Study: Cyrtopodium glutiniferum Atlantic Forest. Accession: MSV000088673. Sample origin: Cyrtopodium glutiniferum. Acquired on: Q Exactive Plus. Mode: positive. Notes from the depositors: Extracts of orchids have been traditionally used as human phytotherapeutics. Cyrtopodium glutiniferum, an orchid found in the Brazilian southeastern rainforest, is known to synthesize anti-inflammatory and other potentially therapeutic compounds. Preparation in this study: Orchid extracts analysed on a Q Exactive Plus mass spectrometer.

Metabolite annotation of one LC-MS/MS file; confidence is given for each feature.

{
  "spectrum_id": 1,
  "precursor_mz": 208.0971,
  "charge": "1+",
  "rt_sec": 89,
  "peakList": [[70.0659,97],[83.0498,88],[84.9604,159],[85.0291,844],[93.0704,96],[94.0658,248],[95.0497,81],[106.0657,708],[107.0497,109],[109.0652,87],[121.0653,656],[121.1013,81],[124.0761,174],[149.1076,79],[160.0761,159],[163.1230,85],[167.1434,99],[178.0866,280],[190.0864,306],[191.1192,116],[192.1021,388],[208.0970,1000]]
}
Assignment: C11H14NO3+; most likely C11H13NO3 as [M+H]+. No structure assigned. Estimated probability 0.85.
Annotated peaks: 70.0659: C4H8N+; 83.0498: C5H7O+; 85.0291: C4H5O2+; 93.0704: C7H9+; 94.0658: C6H8N+; 95.0497: C6H7O+; 106.0657: C7H8N+; 107.0497: C7H7O+; 109.0652: C7H9O+ (loss of C4H5NO2); 121.0653: C8H9O+ (loss of C3H5NO2); 121.1013: C9H13+ (loss of C2HNO3); 124.0761: C7H10NO+ (loss of C4H4O2); 160.0761: C10H10NO+ (loss of CH4O2); 178.0866: C10H12NO2+ (loss of CH2O); 190.0864: C11H12NO2+ (loss of H2O); 208.0970: C11H14NO3+ precursor

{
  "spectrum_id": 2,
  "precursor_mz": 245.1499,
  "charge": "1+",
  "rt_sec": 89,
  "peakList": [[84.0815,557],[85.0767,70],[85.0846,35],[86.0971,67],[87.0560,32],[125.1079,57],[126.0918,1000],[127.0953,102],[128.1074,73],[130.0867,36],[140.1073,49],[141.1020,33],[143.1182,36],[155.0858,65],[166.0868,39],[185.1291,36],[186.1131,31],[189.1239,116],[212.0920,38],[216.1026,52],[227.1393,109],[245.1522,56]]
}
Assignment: C11H21N2O4+; most likely C11H20N2O4 as [M+H]+. No structure assigned. Class: Carboxylic acids and derivatives. Estimated probability 0.96.
Annotated peaks: 84.0815: C5H10N+; 85.0767: C4H9N2+; 86.0971: C5H12N+; 125.1079: C7H13N2+; 126.0918: C7H12NO+; 128.1074: C7H14NO+; 140.1073: C8H14NO+; 189.1239: C8H17N2O3+ (loss of C3H4O); 227.1393: C11H19N2O3+ (loss of H2O); 245.1522: C11H21N2O4+ precursor
Candidates for C11H20N2O4 [M+H]+, with the chance of each: CCC(=O)NC(CCCCNC(C)=O)C(=O)O (in silico), p=12%; none of these, p=88%

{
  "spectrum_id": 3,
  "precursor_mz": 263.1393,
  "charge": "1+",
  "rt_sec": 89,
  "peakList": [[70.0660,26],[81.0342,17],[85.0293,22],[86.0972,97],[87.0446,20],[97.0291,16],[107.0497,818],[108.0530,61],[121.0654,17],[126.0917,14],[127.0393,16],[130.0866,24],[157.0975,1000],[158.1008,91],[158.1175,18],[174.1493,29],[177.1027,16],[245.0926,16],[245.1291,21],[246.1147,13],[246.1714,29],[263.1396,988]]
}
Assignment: Ion formula C14H19N2O3+; adduct and structure open. Estimated probability 0.98.
Annotated peaks: 86.0972: C5H12N+; 107.0497: C7H7O+; 157.0975: C7H13N2O2+; 263.1396: C14H19N2O3+ precursor

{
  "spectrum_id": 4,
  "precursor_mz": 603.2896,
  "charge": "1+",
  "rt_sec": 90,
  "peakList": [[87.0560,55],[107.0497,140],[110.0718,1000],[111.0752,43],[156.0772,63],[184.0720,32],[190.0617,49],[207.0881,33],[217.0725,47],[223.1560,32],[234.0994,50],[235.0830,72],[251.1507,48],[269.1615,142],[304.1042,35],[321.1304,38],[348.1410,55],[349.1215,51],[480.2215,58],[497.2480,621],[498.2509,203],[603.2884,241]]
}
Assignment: C27H39N8O8+; most likely C27H38N8O8 as [M+H]+. No structure assigned. Class: Polypeptides. Estimated probability 0.94.
Annotated peaks: 87.0560: C3H7N2O+; 107.0497: C7H7O+; 110.0718: C5H8N3+; 156.0772: C6H10N3O2+; 190.0617: C9H8N3O2+; 234.0994: C10H12N5O2+; 480.2215: C20H30N7O7+; 497.2480: C20H33N8O7+; 603.2884: C27H39N8O8+ precursor

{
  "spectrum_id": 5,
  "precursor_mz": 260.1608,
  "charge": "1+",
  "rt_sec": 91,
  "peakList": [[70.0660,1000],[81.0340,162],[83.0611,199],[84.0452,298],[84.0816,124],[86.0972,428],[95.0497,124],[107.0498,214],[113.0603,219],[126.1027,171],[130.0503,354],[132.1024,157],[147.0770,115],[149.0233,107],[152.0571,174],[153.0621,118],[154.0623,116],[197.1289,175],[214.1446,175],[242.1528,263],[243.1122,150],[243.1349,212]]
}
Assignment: C11H22N3O4+; most likely C11H21N3O4 as [M+H]+. No structure assigned. Class: Carboxylic acids and derivatives. Estimated probability 0.92.
Annotated peaks: 70.0660: C4H8N+; 81.0340: C5H5O+; 83.0611: C4H7N2+; 84.0452: C4H6NO+; 84.0816: C5H10N+; 86.0972: C5H12N+; 95.0497: C6H7O+; 107.0498: C7H7O+; 113.0603: C6H9O2+; 126.1027: C6H12N3+; 130.0503: C5H8NO3+; 132.1024: C6H14NO2+; 147.0770: C5H11N2O3+; 154.0623: C8H10O3+•; 197.1289: C10H17N2O2+ (loss of CH5NO2); 243.1349: C11H19N2O4+ (loss of NH3)

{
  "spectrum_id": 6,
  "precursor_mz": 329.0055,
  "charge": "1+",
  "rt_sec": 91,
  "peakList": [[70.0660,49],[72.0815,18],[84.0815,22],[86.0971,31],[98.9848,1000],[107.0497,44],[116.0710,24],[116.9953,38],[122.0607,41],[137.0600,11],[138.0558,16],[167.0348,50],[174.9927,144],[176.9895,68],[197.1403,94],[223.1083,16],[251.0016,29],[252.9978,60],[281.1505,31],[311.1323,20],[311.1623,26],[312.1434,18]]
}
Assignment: Not annotated.

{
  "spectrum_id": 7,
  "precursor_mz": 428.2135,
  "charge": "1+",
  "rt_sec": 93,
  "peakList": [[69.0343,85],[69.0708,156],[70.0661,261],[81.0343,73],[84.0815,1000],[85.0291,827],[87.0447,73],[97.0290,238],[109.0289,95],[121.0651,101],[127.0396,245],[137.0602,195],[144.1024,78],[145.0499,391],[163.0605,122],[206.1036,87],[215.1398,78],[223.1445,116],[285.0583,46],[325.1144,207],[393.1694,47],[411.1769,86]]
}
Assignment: Ion formula C17H34NO11+; adduct and structure open. Estimated probability 0.99.
Annotated peaks: 69.0343: C4H5O+; 69.0708: C5H9+; 81.0343: C5H5O+; 85.0291: C4H5O2+; 87.0447: C4H7O2+; 97.0290: C5H5O2+; 109.0289: C6H5O2+; 121.0651: C8H9O+; 127.0396: C6H7O3+; 137.0602: C8H9O2+; 145.0499: C6H9O4+; 163.0605: C6H11O5+; 206.1036: C8H16NO5+; 325.1144: C12H21O10+

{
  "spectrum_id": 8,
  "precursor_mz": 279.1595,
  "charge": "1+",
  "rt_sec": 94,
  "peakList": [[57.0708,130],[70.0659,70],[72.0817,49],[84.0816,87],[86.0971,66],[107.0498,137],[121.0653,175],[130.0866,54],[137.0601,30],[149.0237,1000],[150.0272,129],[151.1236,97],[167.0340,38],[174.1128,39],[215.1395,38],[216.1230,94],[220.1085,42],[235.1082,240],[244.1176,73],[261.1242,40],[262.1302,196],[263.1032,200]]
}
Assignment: C16H23O4+; most likely C16H22O4 as [M+H]+. No structure assigned. Class: Benzene and substituted derivatives. Estimated probability 0.90.
Annotated peaks: 57.0708: C4H9+; 107.0498: C7H7O+; 121.0653: C8H9O+; 149.0237: C8H5O3+
Candidates for C16H22O4 [M+H]+, with the chance of each: Octyl hydrogen phthalate, CCCCCCCCOC(=O)c1ccccc1C(=O)O, p=7%; Diisobutyl phthalate, CC(C)COC(=O)c1ccccc1C(=O)OCC(C)C, p=5%; Dibutyl phthalate, CCCCOC(=O)c1ccccc1C(=O)OCCCC, p=5%; none of these, p=83%

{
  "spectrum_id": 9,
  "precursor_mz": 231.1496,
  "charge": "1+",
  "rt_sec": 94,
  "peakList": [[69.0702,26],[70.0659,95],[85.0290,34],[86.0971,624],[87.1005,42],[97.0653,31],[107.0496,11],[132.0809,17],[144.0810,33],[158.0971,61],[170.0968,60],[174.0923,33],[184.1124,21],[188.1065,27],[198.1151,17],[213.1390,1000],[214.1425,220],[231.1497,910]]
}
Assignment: C14H19N2O+; most likely C14H18N2O as [M+H]+. No structure assigned. Class: Indoles and derivatives. Estimated probability 0.96.
Annotated peaks: 70.0659: C4H8N+; 86.0971: C5H12N+; 158.0971: C11H12N+ (loss of C3H7NO); 170.0968: C12H12N+ (loss of C2H7NO); 213.1390: C14H17N2+ (loss of H2O); 231.1497: C14H19N2O+ precursor

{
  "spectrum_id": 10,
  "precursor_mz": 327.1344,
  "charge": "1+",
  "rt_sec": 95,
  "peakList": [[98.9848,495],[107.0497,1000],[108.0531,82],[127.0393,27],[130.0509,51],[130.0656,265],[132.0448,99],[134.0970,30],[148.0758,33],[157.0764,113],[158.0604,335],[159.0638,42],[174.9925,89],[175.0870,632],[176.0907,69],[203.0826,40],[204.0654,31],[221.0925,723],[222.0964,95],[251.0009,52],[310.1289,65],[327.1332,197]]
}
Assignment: C18H19N2O4+; most likely C18H18N2O4 as [M+H]+. No structure assigned. Estimated probability 0.96.
Annotated peaks: 107.0497: C7H7O+; 130.0509: C5H8NO3+; 130.0656: C9H8N+; 132.0448: C8H6NO+; 157.0764: C10H9N2+; 158.0604: C10H8NO+; 175.0870: C10H11N2O+; 221.0925: C11H13N2O3+; 327.1332: C18H19N2O4+ precursor

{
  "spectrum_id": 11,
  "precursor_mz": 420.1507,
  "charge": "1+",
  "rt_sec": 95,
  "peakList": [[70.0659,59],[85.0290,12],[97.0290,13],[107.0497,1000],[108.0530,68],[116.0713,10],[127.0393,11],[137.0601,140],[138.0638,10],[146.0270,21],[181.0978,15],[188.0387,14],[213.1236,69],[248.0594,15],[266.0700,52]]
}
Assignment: No annotation.

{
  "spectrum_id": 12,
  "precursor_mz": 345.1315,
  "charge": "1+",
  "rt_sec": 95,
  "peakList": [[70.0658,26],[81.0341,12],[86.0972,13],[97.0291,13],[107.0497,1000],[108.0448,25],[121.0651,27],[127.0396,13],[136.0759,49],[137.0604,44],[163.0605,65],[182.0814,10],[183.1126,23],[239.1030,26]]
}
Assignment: No confident match or formula.

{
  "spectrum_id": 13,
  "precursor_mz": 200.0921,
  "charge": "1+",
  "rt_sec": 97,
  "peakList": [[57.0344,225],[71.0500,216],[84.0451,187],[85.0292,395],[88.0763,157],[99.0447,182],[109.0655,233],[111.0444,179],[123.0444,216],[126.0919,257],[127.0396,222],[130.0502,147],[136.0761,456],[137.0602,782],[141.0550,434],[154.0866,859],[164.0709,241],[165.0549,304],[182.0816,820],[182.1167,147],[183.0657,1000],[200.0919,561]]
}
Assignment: C9H14NO4+; most likely C9H13NO4 as [M+H]+. No structure assigned. Estimated probability 0.84.
Annotated peaks: 57.0344: C3H5O+; 71.0500: C4H7O+; 84.0451: C4H6NO+; 85.0292: C4H5O2+; 88.0763: C4H10NO+; 99.0447: C5H7O2+; 109.0655: C7H9O+ (loss of C2H5NO3); 111.0444: C6H7O2+ (loss of C3H7NO2); 123.0444: C7H7O2+ (loss of C2H7NO2); 126.0919: C7H12NO+ (loss of C2H2O3); 127.0396: C6H7O3+ (loss of C3H7NO); 130.0502: C5H8NO3+ (loss of C4H6O); 136.0761: C8H10NO+ (loss of CH2O2 + H2O); 137.0602: C8H9O2+ (loss of CH5NO2); 141.0550: C7H9O3+ (loss of C2H5NO); 154.0866: C8H12NO2+ (loss of CH2O2); 164.0709: C9H10NO2+ (loss of 2 H2O); 165.0549: C9H9O3+ (loss of H2O + NH3); 182.0816: C9H12NO3+ (loss of H2O); 183.0657: C9H11O4+ (loss of NH3); 200.0919: C9H14NO4+ precursor

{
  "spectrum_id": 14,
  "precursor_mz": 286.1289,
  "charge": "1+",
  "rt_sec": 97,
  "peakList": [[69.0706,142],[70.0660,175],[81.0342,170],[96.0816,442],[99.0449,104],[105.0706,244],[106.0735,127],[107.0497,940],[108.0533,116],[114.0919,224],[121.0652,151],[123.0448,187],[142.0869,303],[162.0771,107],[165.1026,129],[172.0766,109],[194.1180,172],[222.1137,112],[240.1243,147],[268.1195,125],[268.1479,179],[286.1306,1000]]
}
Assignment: C13H20NO6+; most likely C13H19NO6 as [M+H]+. No structure assigned. Estimated probability 0.72.
Annotated peaks: 69.0706: C5H9+; 70.0660: C4H8N+; 81.0342: C5H5O+; 96.0816: C6H10N+; 99.0449: C5H7O2+; 105.0706: C8H9+; 107.0497: C7H7O+; 114.0919: C6H12NO+; 121.0652: C8H9O+; 123.0448: C7H7O2+; 142.0869: C7H12NO2+; 162.0771: C6H12NO4+; 172.0766: C11H10NO+; 194.1180: C11H16NO2+ (loss of C2H4O4); 222.1137: C12H16NO3+ (loss of CH2O2 + H2O); 240.1243: C12H18NO4+ (loss of CH2O2); 268.1195: C13H18NO5+ (loss of H2O); 286.1306: C13H20NO6+ precursor
Candidates for C13H19NO6 [M+H]+, with the chance of each: O=CC(NCc1ccccc1O)C(O)C(O)C(O)CO, p=20%; O=C(O)C(NCC(O)C(O)C(O)CO)c1ccccc1, p=8%; none of these, p=72%

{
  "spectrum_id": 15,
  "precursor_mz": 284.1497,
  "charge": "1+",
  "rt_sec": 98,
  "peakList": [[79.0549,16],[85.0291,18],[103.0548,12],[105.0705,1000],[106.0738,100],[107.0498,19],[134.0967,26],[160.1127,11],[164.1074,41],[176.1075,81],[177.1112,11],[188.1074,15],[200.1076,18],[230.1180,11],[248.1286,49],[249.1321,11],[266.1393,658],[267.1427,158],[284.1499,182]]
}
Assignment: C14H22NO5+; most likely C14H21NO5 as [M+H]+. No structure assigned. Estimated probability 0.97.
Annotated peaks: 105.0705: C8H9+; 164.1074: C10H14NO+; 176.1075: C11H14NO+; 248.1286: C14H18NO3+ (loss of 2 H2O); 266.1393: C14H20NO4+ (loss of H2O); 284.1499: C14H22NO5+ precursor
Candidates for C14H21NO5 [M+H]+, with the chance of each: 3,4,5,6-tetrahydroxy-2-(2-phenylethylamino)hexanal, O=CC(NCCc1ccccc1)C(O)C(O)C(O)CO, p=11%; OCC1OC(O)(CNCCc2ccccc2)C(O)C1O (in silico), p=5%; OC1COC(O)(CNCCc2ccccc2)C(O)C1O (in silico), p=5%; OCC1(O)OC(CNCCc2ccccc2)C(O)C1O, p=3%; none of these, p=76%

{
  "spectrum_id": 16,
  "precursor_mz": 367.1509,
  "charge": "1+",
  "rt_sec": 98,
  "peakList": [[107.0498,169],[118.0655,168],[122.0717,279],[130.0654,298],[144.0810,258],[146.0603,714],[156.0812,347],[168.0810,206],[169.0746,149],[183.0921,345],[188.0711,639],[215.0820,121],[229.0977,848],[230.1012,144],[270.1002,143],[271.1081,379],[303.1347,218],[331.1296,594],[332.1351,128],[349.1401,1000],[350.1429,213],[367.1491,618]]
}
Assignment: No annotation.

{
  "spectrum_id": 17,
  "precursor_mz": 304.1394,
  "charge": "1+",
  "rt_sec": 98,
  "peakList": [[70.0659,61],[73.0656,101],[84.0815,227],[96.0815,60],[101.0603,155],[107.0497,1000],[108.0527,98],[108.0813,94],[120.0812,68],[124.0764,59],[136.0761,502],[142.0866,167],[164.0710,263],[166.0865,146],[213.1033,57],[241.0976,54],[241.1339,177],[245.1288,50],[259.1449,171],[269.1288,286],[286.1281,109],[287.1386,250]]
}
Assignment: Ion formula C13H22NO7+; adduct and structure open. Estimated probability 1.00.
Annotated peaks: 73.0656: C4H9O+; 101.0603: C5H9O2+; 107.0497: C7H7O+; 164.0710: C9H10NO2+; 166.0865: C9H12NO2+; 287.1386: C13H21NO6+•

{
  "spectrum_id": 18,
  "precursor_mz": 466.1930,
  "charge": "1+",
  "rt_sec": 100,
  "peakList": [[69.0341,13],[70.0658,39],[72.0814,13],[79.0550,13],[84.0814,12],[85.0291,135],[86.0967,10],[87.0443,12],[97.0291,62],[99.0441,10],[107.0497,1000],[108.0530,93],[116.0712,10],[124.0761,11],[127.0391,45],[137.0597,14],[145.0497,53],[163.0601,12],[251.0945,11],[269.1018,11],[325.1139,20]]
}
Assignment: C19H32NO12+; most likely C19H28O12 as [M+NH4]+. No structure assigned. Class: Organooxygen compounds. Estimated probability 0.99.
Annotated peaks: 85.0291: C4H5O2+; 97.0291: C5H5O2+; 107.0497: C7H7O+; 127.0391: C6H7O3+; 145.0497: C6H9O4+

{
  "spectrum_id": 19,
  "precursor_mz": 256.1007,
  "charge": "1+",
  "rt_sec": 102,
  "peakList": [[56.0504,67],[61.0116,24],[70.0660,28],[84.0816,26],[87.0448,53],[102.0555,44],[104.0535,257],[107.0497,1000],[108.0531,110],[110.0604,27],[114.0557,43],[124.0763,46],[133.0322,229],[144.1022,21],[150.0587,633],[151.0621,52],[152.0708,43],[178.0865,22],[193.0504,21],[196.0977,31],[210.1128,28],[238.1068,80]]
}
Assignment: C12H18NO3S+; most likely C12H17NO3S as [M+H]+. No structure assigned. Class: Carboxylic acids and derivatives. Estimated probability 0.98.
Annotated peaks: 56.0504: C3H6N+; 87.0448: C4H7O2+; 102.0555: C4H8NO2+; 104.0535: C4H10NS+; 107.0497: C7H7O+; 114.0557: C5H8NO2+; 124.0763: C7H10NO+; 133.0322: C5H9O2S+; 150.0587: C5H12NO2S+; 152.0708: C8H10NO2+
Candidates for C12H17NO3S [M+H]+, with the chance of each: CSCCC(NCc1ccccc1O)C(=O)O, p=30%; CSCCC(NCc1ccc(O)cc1)C(=O)O, p=4%; none of these, p=66%

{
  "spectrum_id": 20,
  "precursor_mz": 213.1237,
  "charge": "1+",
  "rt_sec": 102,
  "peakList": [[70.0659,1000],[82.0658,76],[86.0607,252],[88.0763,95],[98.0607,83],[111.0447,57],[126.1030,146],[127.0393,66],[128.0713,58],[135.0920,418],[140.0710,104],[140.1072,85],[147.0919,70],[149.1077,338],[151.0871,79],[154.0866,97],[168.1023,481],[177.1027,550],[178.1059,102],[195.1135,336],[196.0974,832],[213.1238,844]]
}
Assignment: Ion formula C10H17N2O3+; adduct and structure open. Estimated probability 0.99.
Annotated peaks: 70.0659: C4H8N+; 82.0658: C5H8N+; 86.0607: C4H8NO+; 88.0763: C4H10NO+; 98.0607: C5H8NO+; 111.0447: C6H7O2+; 127.0393: C6H7O3+ (loss of C4H10N2); 128.0713: C6H10NO2+ (loss of C4H7NO); 135.0920: C8H11N2+ (loss of C2H6O3); 140.0710: C7H10NO2+ (loss of C3H7NO); 140.1072: C8H14NO+ (loss of C2H3NO2); 147.0919: C9H11N2+ (loss of CH6O3); 149.1077: C9H13N2+ (loss of CH2O2 + H2O); 151.0871: C8H11N2O+ (loss of C2H6O2); 154.0866: C8H12NO2+ (loss of C2H5NO); 168.1023: C9H14NO2+ (loss of CH3NO); 177.1027: C10H13N2O+ (loss of 2 H2O); 195.1135: C10H15N2O2+ (loss of H2O); 196.0974: C10H14NO3+ (loss of NH3); 213.1238: C10H17N2O3+ precursor

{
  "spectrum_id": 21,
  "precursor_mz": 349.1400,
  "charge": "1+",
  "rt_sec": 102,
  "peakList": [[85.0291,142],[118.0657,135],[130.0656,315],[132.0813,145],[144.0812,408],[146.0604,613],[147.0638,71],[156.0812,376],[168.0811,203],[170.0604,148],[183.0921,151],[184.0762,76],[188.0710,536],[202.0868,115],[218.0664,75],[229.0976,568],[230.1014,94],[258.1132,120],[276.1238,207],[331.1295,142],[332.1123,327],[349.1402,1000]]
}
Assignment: C17H21N2O6+; most likely C17H20N2O6 as [M+H]+. No structure assigned. Estimated probability 0.83.
Annotated peaks: 85.0291: C4H5O2+; 118.0657: C8H8N+; 130.0656: C9H8N+; 132.0813: C9H10N+; 144.0812: C10H10N+; 146.0604: C9H8NO+; 156.0812: C11H10N+; 168.0811: C12H10N+; 170.0604: C11H8NO+; 183.0921: C12H11N2+; 184.0762: C12H10NO+; 188.0710: C11H10NO2+; 202.0868: C12H12NO2+; 218.0664: C8H12NO6+; 229.0976: C13H13N2O2+; 258.1132: C15H16NO3+ (loss of C2H5NO3); 276.1238: C15H18NO4+ (loss of C2H3NO2); 331.1295: C17H19N2O5+ (loss of H2O); 349.1402: C17H21N2O6+ precursor

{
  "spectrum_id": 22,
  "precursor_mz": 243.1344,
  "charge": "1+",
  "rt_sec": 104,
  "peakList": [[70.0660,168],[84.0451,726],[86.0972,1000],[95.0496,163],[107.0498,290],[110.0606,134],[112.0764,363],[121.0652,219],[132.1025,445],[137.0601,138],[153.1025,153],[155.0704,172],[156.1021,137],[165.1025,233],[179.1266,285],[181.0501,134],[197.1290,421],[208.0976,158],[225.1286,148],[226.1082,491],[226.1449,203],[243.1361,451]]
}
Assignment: Ion formula C11H19N2O4+; adduct and structure open. Estimated probability 0.99.
Annotated peaks: 70.0660: C4H8N+; 84.0451: C4H6NO+; 86.0972: C5H12N+; 95.0496: C6H7O+; 107.0498: C7H7O+; 110.0606: C6H8NO+; 112.0764: C6H10NO+; 121.0652: C8H9O+; 132.1025: C6H14NO2+; 137.0601: C8H9O2+; 153.1025: C8H13N2O+ (loss of C3H6O3); 155.0704: C8H11O3+ (loss of C3H8N2O); 156.1021: C8H14NO2+ (loss of C3H5NO2); 165.1025: C9H13N2O+ (loss of C2H6O3); 197.1290: C10H17N2O2+ (loss of CH2O2); 208.0976: C11H14NO3+ (loss of H2O + NH3); 226.1082: C11H16NO4+ (loss of NH3); 243.1361: C11H19N2O4+ precursor

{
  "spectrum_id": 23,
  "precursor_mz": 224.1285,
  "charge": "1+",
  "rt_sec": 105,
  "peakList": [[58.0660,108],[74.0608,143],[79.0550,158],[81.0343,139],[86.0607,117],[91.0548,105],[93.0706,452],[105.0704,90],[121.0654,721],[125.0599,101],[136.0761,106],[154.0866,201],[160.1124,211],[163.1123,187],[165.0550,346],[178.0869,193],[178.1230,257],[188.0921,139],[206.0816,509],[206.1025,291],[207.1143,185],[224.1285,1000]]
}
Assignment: Ion formula C12H18NO3+; adduct and structure open. Estimated probability 0.99.
Annotated peaks: 58.0660: C3H8N+; 74.0608: C3H8NO+; 79.0550: C6H7+; 81.0343: C5H5O+; 86.0607: C4H8NO+; 91.0548: C7H7+; 93.0706: C7H9+; 105.0704: C8H9+; 121.0654: C8H9O+; 125.0599: C7H9O2+ (loss of C5H9NO); 136.0761: C8H10NO+ (loss of C4H8O2); 154.0866: C8H12NO2+ (loss of C4H6O); 160.1124: C11H14N+ (loss of CH2O2 + H2O); 163.1123: C11H15O+ (loss of CH3NO2); 165.0550: C9H9O3+ (loss of C3H9N); 178.0869: C10H12NO2+ (loss of C2H6O); 178.1230: C11H16NO+ (loss of CH2O2); 224.1285: C12H18NO3+ precursor

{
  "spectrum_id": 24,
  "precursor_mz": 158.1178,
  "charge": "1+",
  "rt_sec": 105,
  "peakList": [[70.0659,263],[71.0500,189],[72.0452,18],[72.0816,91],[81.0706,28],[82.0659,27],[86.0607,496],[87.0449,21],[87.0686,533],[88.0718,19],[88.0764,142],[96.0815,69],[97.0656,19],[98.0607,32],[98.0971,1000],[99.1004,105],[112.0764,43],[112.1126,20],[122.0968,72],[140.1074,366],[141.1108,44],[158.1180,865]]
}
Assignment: C8H16NO2+; most likely C8H15NO2 as [M+H]+. No structure assigned. Estimated probability 0.75.
Annotated peaks: 70.0659: C4H8N+ (loss of C4H8O2); 71.0500: C4H7O+ (loss of C4H9NO); 72.0816: C4H10N+ (loss of C4H6O2); 86.0607: C4H8NO+ (loss of C4H8O); 88.0764: C4H10NO+ (loss of C4H6O); 96.0815: C6H10N+ (loss of C2H6O2); 98.0971: C6H12N+ (loss of C2H4O2); 112.0764: C6H10NO+ (loss of C2H6O); 122.0968: C8H12N+ (loss of 2 H2O); 140.1074: C8H14NO+ (loss of H2O); 158.1180: C8H16NO2+ precursor

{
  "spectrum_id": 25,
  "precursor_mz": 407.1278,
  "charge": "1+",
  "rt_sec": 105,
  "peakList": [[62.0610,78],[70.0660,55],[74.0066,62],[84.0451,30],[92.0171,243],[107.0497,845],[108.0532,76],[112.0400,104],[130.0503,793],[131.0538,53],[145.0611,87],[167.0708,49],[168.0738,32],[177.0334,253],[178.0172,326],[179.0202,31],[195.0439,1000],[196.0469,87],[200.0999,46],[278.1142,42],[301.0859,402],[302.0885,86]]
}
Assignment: C19H23N2O6S+; most likely C19H22N2O6S as [M+H]+. No structure assigned. Class: Carboxylic acids and derivatives. Estimated probability 0.94.
Annotated peaks: 62.0610: C2H8NO+; 70.0660: C4H8N+; 74.0066: C2H4NS+; 92.0171: C2H6NOS+; 107.0497: C7H7O+; 112.0400: C5H6NO2+; 130.0503: C5H8NO3+; 145.0611: C5H9N2O3+; 167.0708: C9H11O3+; 178.0172: C5H8NO4S+; 195.0439: C5H11N2O4S+; 301.0859: C12H17N2O5S+
